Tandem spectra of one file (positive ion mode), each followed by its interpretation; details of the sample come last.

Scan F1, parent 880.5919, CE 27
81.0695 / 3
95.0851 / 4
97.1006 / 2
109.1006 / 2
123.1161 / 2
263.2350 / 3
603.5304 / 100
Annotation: phosphatidylinositol; PI 36:2; C45H83O13P; [M+NH4]+. Eluted at 10.9 min.

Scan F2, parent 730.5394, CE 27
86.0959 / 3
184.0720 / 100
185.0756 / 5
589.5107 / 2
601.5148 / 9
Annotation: Lipid: PC 32:2 (C40H76NO8P, [M+H]+). Eluted at 11.0 min.

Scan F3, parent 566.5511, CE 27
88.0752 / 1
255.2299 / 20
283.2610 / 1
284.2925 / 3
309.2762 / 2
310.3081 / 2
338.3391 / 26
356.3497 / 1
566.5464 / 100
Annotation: Tentative composition C36H72NO3+. Estimated probability 0.78. Eluted at 11.0 min.

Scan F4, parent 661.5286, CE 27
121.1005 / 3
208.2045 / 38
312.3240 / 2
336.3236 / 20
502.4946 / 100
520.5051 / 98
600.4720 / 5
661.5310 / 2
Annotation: [M+H]+ of C36H73N2O6P. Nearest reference: PE-Cer 14:1;O2/20:0; the fit is partial. Double-bond positions are not determined. Eluted at 11.0 min.

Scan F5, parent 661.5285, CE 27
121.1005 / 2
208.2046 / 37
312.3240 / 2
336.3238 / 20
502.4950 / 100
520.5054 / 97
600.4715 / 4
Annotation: Peaks explained: 520.5054 C34H66NO2+, 502.4950 C34H64NO+. [M+H]+ of C36H73N2O6P. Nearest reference: PE-Cer 14:1;O2/20:0; the fit is partial. Double-bond positions are not determined. Eluted at 10.8 min.

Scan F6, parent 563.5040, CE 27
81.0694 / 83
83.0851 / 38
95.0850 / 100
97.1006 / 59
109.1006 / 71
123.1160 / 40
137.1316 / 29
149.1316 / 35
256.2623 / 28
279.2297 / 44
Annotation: Tentative composition C36H67O4+. Estimated probability 0.80. Eluted at 10.9 min.

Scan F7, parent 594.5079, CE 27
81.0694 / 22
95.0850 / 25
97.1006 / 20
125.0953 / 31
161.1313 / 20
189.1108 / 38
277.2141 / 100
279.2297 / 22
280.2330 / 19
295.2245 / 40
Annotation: Main product ions: 295.2245 C18H31O3+, 277.2141 C18H29O2+, 189.1108 C9H17O4+. Ion C36H68NO5+, likely [M+NH4]+ of C36H64O5; structure open. Estimated probability 0.90. Eluted at 11.0 min.

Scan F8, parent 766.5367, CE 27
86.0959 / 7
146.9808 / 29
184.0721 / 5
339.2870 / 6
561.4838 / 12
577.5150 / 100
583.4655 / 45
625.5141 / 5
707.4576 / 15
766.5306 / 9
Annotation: The ion is C41H78NNaO8P+. Likely class: Glycerophospholipids. Estimated probability 0.97. Eluted at 10.9 min.

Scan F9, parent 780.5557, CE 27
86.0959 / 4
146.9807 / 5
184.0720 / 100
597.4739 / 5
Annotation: Fragments: 184.0720 C5H15NO4P+, 86.0959 C5H12N+. Ion C44H79NO8P+, likely [M+H]+ of C44H78NO8P; structure open. Estimated probability 0.99. Eluted at 10.8 min.

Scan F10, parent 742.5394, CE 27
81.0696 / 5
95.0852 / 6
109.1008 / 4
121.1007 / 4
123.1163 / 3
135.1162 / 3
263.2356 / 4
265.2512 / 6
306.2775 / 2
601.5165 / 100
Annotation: Level 3: PE 36:3 | C41H76NO8P | [M+H]+. Eluted at 10.9 min.

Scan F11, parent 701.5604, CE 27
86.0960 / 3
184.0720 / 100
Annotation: Ion C39H78N2O6P+, likely [M+H]+ of C39H77N2O6P; structure open. Likely class: Sphingolipids. Estimated probability 1.00. Eluted at 11.0 min.

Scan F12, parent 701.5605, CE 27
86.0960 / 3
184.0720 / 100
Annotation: Ion C39H78N2O6P+, likely [M+H]+ of C39H77N2O6P; structure open. Estimated probability 1.00. Eluted at 11.1 min.

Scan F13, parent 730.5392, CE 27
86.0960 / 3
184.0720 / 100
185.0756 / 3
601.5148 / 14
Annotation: [M+H]+ of PC 32:2, C40H76NO8P (rule-based lipid annotation). Sum composition; the individual chains are not resolved. Eluted at 10.9 min.

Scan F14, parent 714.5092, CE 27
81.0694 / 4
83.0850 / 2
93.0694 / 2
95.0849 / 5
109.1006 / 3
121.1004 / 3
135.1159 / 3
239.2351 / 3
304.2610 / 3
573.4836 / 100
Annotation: Level 3: PE 34:3 | C39H72NO8P | [M+H]+. Eluted at 11.0 min.

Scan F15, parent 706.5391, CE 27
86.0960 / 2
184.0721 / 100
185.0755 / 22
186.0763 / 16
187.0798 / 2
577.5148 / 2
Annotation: Ion C38H77NO8P+, likely [M+H]+ of C38H76NO8P; structure open. Likely class: Glycerophospholipids. Estimated probability 0.96. Eluted at 11.0 min.

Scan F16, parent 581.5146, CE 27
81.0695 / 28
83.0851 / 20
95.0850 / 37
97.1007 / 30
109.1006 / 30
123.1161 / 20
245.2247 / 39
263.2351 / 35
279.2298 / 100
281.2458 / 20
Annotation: Assigned ions: 279.2298 C18H31O2+, 245.2247 C18H29+, 95.0850 C7H11+. Tentative composition C36H69O5+. Estimated probability 0.72. Eluted at 10.9 min.
Structure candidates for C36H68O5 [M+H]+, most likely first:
  12-(12-hydroxyoctadecanoyloxy)octadec-9-enoic acid, CCCCCCC(O)CCCCCCCCCCC(=O)OC(CC=CCCCCCCCC(=O)O)CCCCCC (16%)
  [(Z,12R)-12-hydroxyoctadec-9-enoyl] 12-hydroxyoctadecanoate, CCCCCCC(O)CC=CCCCCCCCC(=O)OC(=O)CCCCCCCCCCC(O)CCCCCC (7%)
  not listed (77%)

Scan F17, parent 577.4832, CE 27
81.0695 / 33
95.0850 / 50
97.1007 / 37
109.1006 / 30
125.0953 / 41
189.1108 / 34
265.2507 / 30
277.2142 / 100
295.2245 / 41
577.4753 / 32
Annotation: Tentative composition C36H65O5+. This ion alone may not settle the call. Estimated probability 0.81. Eluted at 10.9 min.

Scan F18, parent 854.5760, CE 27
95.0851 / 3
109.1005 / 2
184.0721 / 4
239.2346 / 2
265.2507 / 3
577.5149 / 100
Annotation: Lipid: PI 34:1 (C43H81O13P, [M+NH4]+). Eluted at 10.8 min.

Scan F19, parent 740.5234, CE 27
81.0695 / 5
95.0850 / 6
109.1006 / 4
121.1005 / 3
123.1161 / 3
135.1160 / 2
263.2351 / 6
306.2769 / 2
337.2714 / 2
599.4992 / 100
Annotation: phosphatidylethanolamine; PE 36:4; C41H74NO8P; [M+H]+. Eluted at 10.8 min.

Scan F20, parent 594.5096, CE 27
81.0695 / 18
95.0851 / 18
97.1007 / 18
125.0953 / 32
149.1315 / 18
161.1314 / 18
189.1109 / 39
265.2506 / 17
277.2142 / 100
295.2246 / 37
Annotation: Main product ions: 295.2246 C18H31O3+, 277.2142 C18H29O2+, 189.1109 C9H17O4+, 125.0953 C8H13O+, 95.0851 C7H11+, 81.0695 C6H9+. Ion C36H68NO5+, likely [M+NH4]+ of C36H64O5; structure open. Estimated probability 0.91. Eluted at 10.9 min.

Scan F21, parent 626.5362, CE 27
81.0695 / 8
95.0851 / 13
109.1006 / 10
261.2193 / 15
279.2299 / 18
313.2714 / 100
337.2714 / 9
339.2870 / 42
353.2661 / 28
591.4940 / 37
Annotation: Fragment formulas: 591.4940 C37H67O5+, 339.2870 C21H39O3+, 313.2714 C19H37O3+. Tentative composition C37H72NO6+. Eluted at 10.9 min.

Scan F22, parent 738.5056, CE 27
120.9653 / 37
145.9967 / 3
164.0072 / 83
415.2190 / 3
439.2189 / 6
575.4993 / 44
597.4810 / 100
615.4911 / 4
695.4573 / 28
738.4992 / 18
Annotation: Ion C39H74NNaO8P+, likely [M+Na]+ of C39H74NO8P; structure open. Likely class: Glycerophospholipids. Estimated probability 0.94. Eluted at 11.0 min.

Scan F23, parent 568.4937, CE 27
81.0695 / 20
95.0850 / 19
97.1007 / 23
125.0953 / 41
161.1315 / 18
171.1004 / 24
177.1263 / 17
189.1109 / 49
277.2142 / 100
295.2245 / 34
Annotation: Tentative composition C34H66NO5+. Estimated probability 0.69. Eluted at 10.9 min.

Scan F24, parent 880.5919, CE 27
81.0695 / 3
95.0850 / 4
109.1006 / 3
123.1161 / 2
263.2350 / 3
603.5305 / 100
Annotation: Fragment formulas: 603.5305 C39H71O4+, 95.0850 C7H11+. Fragments are those of a phosphatidylinositol. Mass fits PI 36:2, C45H83O13P, as [M+NH4]+. Eluted at 10.8 min.

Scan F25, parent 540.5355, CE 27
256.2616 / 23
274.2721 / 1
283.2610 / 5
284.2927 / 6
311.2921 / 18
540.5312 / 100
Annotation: The ion is C34H70NO3+. Estimated probability 0.99. Eluted at 11.0 min.

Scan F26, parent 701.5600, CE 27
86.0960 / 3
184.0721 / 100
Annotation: Ion C39H78N2O6P+, likely [M+H]+ of C39H77N2O6P; structure open. Estimated probability 1.00. Eluted at 10.8 min.

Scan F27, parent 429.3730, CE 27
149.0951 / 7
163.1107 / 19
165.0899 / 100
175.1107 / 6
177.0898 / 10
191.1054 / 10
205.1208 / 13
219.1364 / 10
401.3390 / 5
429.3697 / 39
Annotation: The ion is C29H49O2+. Estimated probability 0.99. Eluted at 10.9 min.

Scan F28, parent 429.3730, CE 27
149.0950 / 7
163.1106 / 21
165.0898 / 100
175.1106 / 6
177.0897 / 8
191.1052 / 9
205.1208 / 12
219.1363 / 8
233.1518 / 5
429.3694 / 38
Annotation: The ion is C29H49O2+. Estimated probability 0.99. Eluted at 11.1 min.

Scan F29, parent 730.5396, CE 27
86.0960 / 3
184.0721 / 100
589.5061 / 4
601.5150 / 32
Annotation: [M+H]+ of PC 32:2, C40H76NO8P (rule-based lipid annotation). Sum composition; the individual chains are not resolved. Eluted at 10.8 min.

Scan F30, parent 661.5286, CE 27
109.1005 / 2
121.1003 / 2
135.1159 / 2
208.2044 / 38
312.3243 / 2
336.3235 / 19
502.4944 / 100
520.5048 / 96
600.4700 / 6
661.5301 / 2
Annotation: The precursor loses C2H8NO4P (phosphoethanolamine) to 520.5048. C36H73N2O6P, [M+H]+: PE-Cer 14:1;O2/20:0 or an isomer (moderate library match). Eluted at 11.1 min.

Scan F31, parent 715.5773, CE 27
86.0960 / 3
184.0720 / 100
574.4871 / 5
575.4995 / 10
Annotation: Lipid: SM 35:2;O2 (C40H79N2O6P, [M+H]+). Sum composition; the individual chains are not resolved. Eluted at 11.0 min.

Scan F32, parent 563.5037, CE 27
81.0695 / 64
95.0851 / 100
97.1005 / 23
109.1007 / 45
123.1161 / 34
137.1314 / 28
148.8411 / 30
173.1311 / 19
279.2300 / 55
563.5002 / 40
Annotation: The ion is C36H67O4+. Estimated probability 0.97. Eluted at 11.1 min.

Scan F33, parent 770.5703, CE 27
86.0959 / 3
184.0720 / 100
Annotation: The ion is C43H81NO8P+. Estimated probability 0.99. Eluted at 11.1 min.

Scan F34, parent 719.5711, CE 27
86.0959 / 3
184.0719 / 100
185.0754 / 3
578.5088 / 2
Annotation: Ion C39H80N2O7P+, likely [M+H]+ of C39H79N2O7P; structure open. Estimated probability 0.91. Eluted at 10.8 min.

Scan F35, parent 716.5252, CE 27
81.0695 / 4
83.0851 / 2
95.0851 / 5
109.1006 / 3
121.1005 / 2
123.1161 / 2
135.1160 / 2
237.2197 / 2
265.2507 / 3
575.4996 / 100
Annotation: Lipid: PE 34:2 (C39H74NO8P, [M+H]+). Eluted at 10.8 min.

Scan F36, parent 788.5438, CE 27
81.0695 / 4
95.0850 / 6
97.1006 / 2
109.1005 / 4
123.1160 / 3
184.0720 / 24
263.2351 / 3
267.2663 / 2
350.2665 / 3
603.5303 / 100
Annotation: phosphatidylserine; PS 36:2; C42H78NO10P; [M+H]+. Eluted at 11.0 min.

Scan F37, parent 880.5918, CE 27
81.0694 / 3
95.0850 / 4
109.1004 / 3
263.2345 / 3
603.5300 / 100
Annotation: Lipid: PI 36:2 (C45H83O13P, [M+NH4]+). Only the total of carbons and double bonds is known. Eluted at 11.0 min.

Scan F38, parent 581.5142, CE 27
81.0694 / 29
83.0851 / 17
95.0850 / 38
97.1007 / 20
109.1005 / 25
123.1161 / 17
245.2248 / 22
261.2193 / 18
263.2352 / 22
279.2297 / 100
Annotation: Tentative composition C36H69O5+. This ion alone may not settle the call. Estimated probability 0.84. Eluted at 11.0 min.

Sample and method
Sample origin: Helicoverpa armigera
Mass spectrometer: Thermo Fusion Tribrid Orbitrap
Sample metadata: treatment: artificial diet (control); material: whole larvae; time: late response (48 h); method: positive mode; medium: artificial diet; chromatography: Reversed phase; ACQUITY UPLC HSS T3 (100 x 2.1mm,1.8um)
Title: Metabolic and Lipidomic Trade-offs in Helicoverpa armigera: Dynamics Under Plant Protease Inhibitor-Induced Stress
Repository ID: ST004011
